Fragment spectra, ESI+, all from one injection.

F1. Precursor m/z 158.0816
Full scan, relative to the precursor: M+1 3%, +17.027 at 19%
55.055 = 47 (C4H7+), 56.050 = 52 (C3H6N+), 68.050 = 57 (C4H6N+), 70.066 = 89 (C4H8N+), 84.081 = 293 (C5H10N+), 86.061 = 38, 94.066 = 35, 112.076 = 999 (C6H10NO+), 112.113 = 96, 114.067 = 87, 130.087 = 97 (C6H12NO2+), 140.071 = 95 (C7H10NO2+), 143.073 = 180, 158.082 = 944 (C7H12NO3+ precursor)
-> Composition C7H12NO3+; not identified further. (p = 1.00). RT 405 s.

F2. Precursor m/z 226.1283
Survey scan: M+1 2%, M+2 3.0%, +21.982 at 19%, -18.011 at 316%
69.034 = 346 (C4H5O+), 71.061 = 42, 81.034 = 196 (C5H5O+), 99.045 = 999 (C5H7O2+), 117.055 = 80 (C5H9O3+), 208.096 = 133, 213.109 = 30
-> Likely formula C8H16O6 ([M+NH4]+, ion C8H20NO6+). (p = 0.93). RT 404 s.

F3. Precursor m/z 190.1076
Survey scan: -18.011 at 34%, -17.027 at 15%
56.050 = 33 (C3H6N+), 71.050 = 82, 74.061 = 87 (C3H8NO+), 88.040 = 114 (C3H6NO2+), 98.097 = 62 (C6H12N+), 103.055 = 34, 107.050 = 68, 116.070 = 121, 131.050 = 92, 144.102 = 999 (C7H14NO2+), 172.097 = 178 (C8H14NO3+), 190.107 = 515 (C8H16NO4+ precursor)
-> Level 3: related to the [M+H]+ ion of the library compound, CCCCNC(CO)C(=O)O, with +CO (+27.9949 Da). Ion C8H16NO4+, neutral C8H15NO4. The link is tentative. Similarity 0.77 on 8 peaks. RT 413 s.

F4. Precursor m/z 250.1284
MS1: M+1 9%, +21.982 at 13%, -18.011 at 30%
55.055 = 33, 72.081 = 102, 84.081 = 55 (C5H10N+), 85.029 = 42 (C4H5O2+), 87.032 = 87, 88.076 = 91 (C4H10NO+), 130.087 = 30 (C6H12NO2+), 168.101 = 55 (C9H14NO2+), 186.112 = 378 (C9H16NO3+), 204.123 = 214 (C9H18NO4+), 214.107 = 226 (C10H16NO4+), 232.118 = 999 (C10H18NO5+), 250.130 = 157 (C10H20NO6+ precursor)
-> Level 3: related to the [M+H]+ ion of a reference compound, CC(C)CC(NC(C=O)C(O)C(O)C(O)CO)C(=O)O, with -C2H4O (-44.0262 Da). Ion C10H20NO6+, neutral C10H19NO6. The link is tentative. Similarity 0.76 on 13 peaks. RT 406 s.

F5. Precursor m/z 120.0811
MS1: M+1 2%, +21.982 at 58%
91.055 = 49 (C7H7+), 93.070 = 63 (C7H9+), 95.050 = 28, 103.055 = 364 (C8H7+), 105.045 = 17, 120.081 = 999 (C8H10N+ precursor)
-> Composition C8H10N+; not identified further. (p = 1.00). RT 408 s.

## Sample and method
Species: Homo sapiens
Mass spectrometer: Thermo Q Exactive HF hybrid Orbitrap
Preparation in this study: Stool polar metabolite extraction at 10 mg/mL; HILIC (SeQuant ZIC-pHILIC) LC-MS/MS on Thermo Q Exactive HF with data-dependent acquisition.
Sample metadata: material: feces; clinical group: peanut allergic; allergic infant: Allergic 8 yrs; chromatography: HILIC; SeQuant ZIC-pHILIC (150 x 2.1 mm,5um)
Study: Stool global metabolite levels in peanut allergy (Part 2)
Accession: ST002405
